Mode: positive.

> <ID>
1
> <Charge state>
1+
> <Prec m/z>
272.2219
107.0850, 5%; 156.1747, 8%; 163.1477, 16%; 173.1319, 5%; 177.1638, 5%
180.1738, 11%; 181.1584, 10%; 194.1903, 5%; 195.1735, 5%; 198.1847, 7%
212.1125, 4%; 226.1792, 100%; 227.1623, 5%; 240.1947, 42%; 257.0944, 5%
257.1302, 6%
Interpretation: Likely formula C15H29NO3 ([M+H]+, ion C15H30NO3+). Estimated probability 0.72. Retention 8.5 min.
Fragment ions: m/z 240.1947 C14H26NO2+; m/z 227.1623 C13H23O3+; m/z 226.1792 C13H24NO2+; m/z 198.1847 C12H24NO+; m/z 195.1735 C13H23O+; m/z 194.1903 C13H24N+; m/z 181.1584 C12H21O+; m/z 180.1738 C12H22N+; m/z 177.1638 C13H21+; m/z 173.1319 C13H17+; m/z 163.1477 C12H19+; m/z 156.1747 C10H22N+; m/z 107.0850 C8H11+

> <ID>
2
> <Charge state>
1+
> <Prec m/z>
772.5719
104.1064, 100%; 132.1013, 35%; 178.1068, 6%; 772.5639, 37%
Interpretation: Lipid DGCC 36:6 (C46H77NO8, [M+H]+), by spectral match. Compound class: DGCC betaine lipid. Retention 11.5 min.
Fragment ions: m/z 772.5639 precursor; m/z 178.1068 C7H16NO4+; m/z 132.1013 C6H14NO2+; m/z 104.1064 C5H14NO+

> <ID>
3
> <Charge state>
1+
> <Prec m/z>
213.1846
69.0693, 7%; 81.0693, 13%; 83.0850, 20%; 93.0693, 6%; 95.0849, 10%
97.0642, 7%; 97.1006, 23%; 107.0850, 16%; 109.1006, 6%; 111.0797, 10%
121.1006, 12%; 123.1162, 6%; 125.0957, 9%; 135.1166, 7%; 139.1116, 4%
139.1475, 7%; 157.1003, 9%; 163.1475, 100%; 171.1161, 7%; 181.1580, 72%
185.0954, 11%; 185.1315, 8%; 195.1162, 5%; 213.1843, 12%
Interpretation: Ion formula C13H25O2+; adduct and structure open. Estimated probability 1.00. Retention 8.7 min.
Fragment ions: m/z 213.1843 precursor; m/z 181.1580 C12H21O+; m/z 163.1475 C12H19+; m/z 139.1475 C10H19+; m/z 139.1116 C9H15O+; m/z 135.1166 C10H15+; m/z 125.0957 C8H13O+; m/z 123.1162 C9H15+; m/z 111.0797 C7H11O+; m/z 109.1006 C8H13+; m/z 107.0850 C8H11+; m/z 97.1006 C7H13+; m/z 97.0642 C6H9O+; m/z 95.0849 C7H11+; m/z 93.0693 C7H9+; m/z 83.0850 C6H11+; m/z 81.0693 C6H9+; m/z 69.0693 C5H9+
Chance of each structure for C13H26O3 [M+H-H2O]+: methyl 5-hydroxydodecanoate, CCCCCCCC(O)CCCC(=O)OC, p=0.07; methyl 10-hydroxydodecanoate, CCC(O)CCCCCCCCC(=O)OC, p=0.05; methyl 4-hydroxydodecanoate, CCCCCCCCC(O)CCC(=O)OC, p=0.03; not listed, p=0.85

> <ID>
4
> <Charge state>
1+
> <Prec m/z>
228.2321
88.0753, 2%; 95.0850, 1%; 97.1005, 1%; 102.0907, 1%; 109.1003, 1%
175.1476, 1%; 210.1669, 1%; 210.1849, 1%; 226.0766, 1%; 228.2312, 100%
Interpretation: Likely formula C14H29NO ([M+H]+, ion C14H30NO+). Estimated probability 0.96. Retention 9.9 min.
Fragment ions: m/z 228.2312 precursor; m/z 109.1003 C8H13+; m/z 102.0907 C5H12NO+; m/z 97.1005 C7H13+; m/z 95.0850 C7H11+; m/z 88.0753 C4H10NO+
Chance of each structure for C14H29NO [M+H]+: Tetradecanamide, CCCCCCCCCCCCCC(N)=O, p=0.25; N-dodecylacetamide, CCCCCCCCCCCCNC(C)=O, p=0.10; NN-Dimethyllauramide, CCCCCCCCCCCC(=O)N(C)C, p=0.04; not listed, p=0.61

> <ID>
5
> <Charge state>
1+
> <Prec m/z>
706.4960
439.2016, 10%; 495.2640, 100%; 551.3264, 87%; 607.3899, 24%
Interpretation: Unknown. Retention 11.0 min.

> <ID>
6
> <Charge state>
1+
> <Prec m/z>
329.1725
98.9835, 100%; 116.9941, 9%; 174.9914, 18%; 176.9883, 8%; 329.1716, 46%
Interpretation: Ion formula C18H26NaO4+; adduct and structure open. This ion alone may not settle the call. Estimated probability 0.93. Retention 8.1 min.

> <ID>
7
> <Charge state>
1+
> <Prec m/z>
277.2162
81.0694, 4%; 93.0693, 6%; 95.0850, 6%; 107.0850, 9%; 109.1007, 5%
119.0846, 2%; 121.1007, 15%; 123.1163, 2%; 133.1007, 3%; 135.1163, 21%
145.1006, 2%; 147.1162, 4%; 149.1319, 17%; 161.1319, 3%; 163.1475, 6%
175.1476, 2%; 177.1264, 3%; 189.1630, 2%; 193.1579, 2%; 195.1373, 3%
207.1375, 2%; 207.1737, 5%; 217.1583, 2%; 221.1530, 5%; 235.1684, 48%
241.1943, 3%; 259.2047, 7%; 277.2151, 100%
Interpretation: Ion formula C18H29O2+; adduct and structure open. Estimated probability 1.00. Retention 9.5 min.
Fragment ions: m/z 277.2151 precursor; m/z 259.2047 C18H27O+; m/z 241.1943 C18H25+; m/z 235.1684 C15H23O2+; m/z 221.1530 C14H21O2+; m/z 217.1583 C15H21O+; m/z 207.1737 C14H23O+; m/z 207.1375 C13H19O2+; m/z 195.1373 C12H19O2+; m/z 193.1579 C13H21O+; m/z 189.1630 C14H21+; m/z 177.1264 C12H17O+; m/z 175.1476 C13H19+; m/z 163.1475 C12H19+; m/z 161.1319 C12H17+; m/z 149.1319 C11H17+; m/z 147.1162 C11H15+; m/z 145.1006 C11H13+; m/z 135.1163 C10H15+; m/z 133.1007 C10H13+; m/z 123.1163 C9H15+; m/z 121.1007 C9H13+; m/z 119.0846 C9H11+; m/z 109.1007 C8H13+; m/z 107.0850 C8H11+; m/z 95.0850 C7H11+; m/z 93.0693 C7H9+; m/z 81.0694 C6H9+

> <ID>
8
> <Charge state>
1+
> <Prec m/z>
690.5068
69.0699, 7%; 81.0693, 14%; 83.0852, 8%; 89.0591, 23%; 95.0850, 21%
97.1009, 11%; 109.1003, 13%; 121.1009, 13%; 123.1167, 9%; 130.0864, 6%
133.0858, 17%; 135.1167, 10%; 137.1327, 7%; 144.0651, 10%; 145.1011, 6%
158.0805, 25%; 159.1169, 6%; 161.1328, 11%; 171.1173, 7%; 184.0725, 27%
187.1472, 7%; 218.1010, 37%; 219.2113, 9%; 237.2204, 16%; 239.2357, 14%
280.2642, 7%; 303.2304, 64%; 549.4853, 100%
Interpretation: Ion formula C37H73NO8P+; adduct and structure open. Class: Glycerophospholipids. Estimated probability 0.99. Retention 10.0 min.
Fragment ions: m/z 549.4853 C35H65O4+; m/z 303.2304 C20H31O2+; m/z 239.2357 C16H31O+; m/z 237.2204 C16H29O+; m/z 218.1010 C9H16NO5+; m/z 187.1472 C14H19+; m/z 184.0725 C5H15NO4P+; m/z 159.1169 C12H15+; m/z 158.0805 C7H12NO3+; m/z 145.1011 C11H13+; m/z 144.0651 C6H10NO3+; m/z 137.1327 C10H17+; m/z 135.1167 C10H15+; m/z 130.0864 C6H12NO2+; m/z 123.1167 C9H15+; m/z 121.1009 C9H13+; m/z 109.1003 C8H13+; m/z 97.1009 C7H13+; m/z 95.0850 C7H11+; m/z 83.0852 C6H11+; m/z 81.0693 C6H9+; m/z 69.0699 C5H9+

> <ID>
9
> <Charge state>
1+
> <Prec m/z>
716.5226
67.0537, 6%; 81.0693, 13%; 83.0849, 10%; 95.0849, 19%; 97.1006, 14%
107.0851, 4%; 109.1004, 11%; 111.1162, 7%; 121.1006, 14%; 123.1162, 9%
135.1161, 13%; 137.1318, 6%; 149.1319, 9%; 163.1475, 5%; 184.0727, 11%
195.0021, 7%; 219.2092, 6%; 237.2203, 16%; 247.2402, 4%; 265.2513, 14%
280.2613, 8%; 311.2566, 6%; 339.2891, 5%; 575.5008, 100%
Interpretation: Ion formula C39H75NO8P+; adduct and structure open. Class: Glycerophospholipids. Estimated probability 1.00. Retention 10.3 min.
Fragment ions: m/z 575.5008 C37H67O4+; m/z 311.2566 C19H35O3+; m/z 265.2513 C18H33O+; m/z 247.2402 C18H31+; m/z 237.2203 C16H29O+; m/z 219.2092 C16H27+; m/z 184.0727 C5H15NO4P+; m/z 163.1475 C12H19+; m/z 149.1319 C11H17+; m/z 137.1318 C10H17+; m/z 135.1161 C10H15+; m/z 123.1162 C9H15+; m/z 121.1006 C9H13+; m/z 111.1162 C8H15+; m/z 109.1004 C8H13+; m/z 107.0851 C8H11+; m/z 97.1006 C7H13+; m/z 95.0849 C7H11+; m/z 83.0849 C6H11+; m/z 81.0693 C6H9+; m/z 67.0537 C5H7+

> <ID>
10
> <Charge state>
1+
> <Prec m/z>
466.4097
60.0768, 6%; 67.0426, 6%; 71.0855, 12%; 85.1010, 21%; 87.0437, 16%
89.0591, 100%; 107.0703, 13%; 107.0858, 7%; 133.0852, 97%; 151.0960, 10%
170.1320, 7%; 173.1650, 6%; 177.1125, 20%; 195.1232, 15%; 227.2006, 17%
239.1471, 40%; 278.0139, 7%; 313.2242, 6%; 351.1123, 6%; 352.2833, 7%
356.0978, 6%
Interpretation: Likely formula C25H52O6 ([M+NH4]+, ion C25H56NO6+). Class: Organooxygen compounds. Estimated probability 0.94. Retention 11.0 min.
Fragment ions: m/z 239.1471 C10H23O6+; m/z 227.2006 C14H27O2+; m/z 151.0960 C6H15O4+; m/z 107.0858 C8H11+; m/z 107.0703 C4H11O3+; m/z 87.0437 C4H7O2+; m/z 85.1010 C6H13+; m/z 71.0855 C5H11+
Chance of each structure for C25H52O6 [M+NH4]+: CCCCCCCCCCCCCCCOCCOCCOCCOCCOCCO, p=0.53; not listed, p=0.47

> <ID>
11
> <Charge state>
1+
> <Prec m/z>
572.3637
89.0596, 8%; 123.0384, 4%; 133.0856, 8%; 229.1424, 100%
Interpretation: Ion formula C26H54NO12+; adduct and structure open. This ion alone may not settle the call. Estimated probability 0.91. Retention 7.1 min.
Fragment ions: m/z 229.1424 C12H21O4+; m/z 133.0856 C6H13O3+; m/z 89.0596 C4H9O2+

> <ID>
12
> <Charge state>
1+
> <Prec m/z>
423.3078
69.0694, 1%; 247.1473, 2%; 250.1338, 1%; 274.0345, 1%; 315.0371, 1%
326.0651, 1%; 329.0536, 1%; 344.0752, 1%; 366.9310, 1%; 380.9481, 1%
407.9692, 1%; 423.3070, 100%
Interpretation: Unassigned. Retention 10.4 min.

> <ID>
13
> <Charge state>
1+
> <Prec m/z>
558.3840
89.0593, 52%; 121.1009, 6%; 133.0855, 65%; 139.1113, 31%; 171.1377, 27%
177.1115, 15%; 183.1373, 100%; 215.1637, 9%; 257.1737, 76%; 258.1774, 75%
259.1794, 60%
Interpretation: Likely formula C26H52O11 ([M+NH4]+, ion C26H56NO11+). Class: Fatty Acyls. Estimated probability 0.98. Retention 8.2 min.
Fragment ions: m/z 257.1737 C14H25O4+; m/z 215.1637 C12H23O3+; m/z 183.1373 C11H19O2+; m/z 177.1115 C8H17O4+; m/z 171.1377 C10H19O2+; m/z 139.1113 C9H15O+; m/z 133.0855 C6H13O3+; m/z 121.1009 C9H13+; m/z 89.0593 C4H9O2+
Chance of each structure for C26H52O11 [M+NH4]+: COC(=O)CCCCCCCCOCCOCCOCCOCCOCCOCCOCCOCCO (in silico), p=0.15; not listed, p=0.85

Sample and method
Source given for the study: environmental samples
MS platform: LTQ Orbitrap Elite
Material: seawater or river water
Setting: pier ocean water
Site: Imperial Beach
Method: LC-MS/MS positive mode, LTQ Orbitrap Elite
Latitude and longitude as deposited: 32.58 N, 117.14 W
Extract: PPL solid-phase extraction
Project: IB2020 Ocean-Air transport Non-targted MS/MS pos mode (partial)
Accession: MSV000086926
